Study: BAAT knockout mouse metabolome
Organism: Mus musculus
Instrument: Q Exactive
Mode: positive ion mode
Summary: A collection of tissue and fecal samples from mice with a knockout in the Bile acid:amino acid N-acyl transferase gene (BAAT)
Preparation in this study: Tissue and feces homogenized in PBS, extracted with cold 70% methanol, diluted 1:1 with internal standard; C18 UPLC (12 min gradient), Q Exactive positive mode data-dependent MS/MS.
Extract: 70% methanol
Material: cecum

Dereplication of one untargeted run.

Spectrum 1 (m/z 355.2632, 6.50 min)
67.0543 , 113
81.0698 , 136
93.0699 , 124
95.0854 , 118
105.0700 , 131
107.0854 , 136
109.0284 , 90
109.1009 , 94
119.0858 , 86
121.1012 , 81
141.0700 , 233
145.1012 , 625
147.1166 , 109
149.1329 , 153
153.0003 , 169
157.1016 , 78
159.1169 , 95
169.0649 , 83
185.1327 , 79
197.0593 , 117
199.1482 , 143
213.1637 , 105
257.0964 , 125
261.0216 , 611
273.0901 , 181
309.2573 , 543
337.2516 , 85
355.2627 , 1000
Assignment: Ion formula C24H35O2+; adduct and structure open. Likely class: Steroids and steroid derivatives. Possibly formed in the source.

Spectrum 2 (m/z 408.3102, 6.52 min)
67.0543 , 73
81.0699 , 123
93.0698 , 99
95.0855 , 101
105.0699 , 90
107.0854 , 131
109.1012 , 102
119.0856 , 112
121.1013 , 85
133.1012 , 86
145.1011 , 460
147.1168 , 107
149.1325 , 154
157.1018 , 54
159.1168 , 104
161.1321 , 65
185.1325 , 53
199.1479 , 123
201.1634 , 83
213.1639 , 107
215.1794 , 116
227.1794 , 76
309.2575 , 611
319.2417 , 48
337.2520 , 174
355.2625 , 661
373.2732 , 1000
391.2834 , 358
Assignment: Putatively 12-Ketolithocholic acid (C24H38O4, [M+NH4]+): CC(CCC(=O)O)C1CCC2C3CCC4CC(O)CCC4(C)C3CC(=O)C12C. Class: Lipids and lipid-like molecules / Steroids and steroid derivatives.

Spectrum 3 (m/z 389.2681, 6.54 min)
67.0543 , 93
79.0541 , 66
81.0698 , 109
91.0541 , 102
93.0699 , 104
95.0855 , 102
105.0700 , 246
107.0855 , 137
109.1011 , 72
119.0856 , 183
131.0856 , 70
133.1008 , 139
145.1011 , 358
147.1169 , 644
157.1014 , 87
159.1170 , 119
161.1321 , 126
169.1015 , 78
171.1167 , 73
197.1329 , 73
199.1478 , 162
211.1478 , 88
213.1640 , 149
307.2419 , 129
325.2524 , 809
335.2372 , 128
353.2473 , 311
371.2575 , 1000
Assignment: Ion formula C24H37O4+; adduct and structure open. Likely class: Steroids and steroid derivatives.
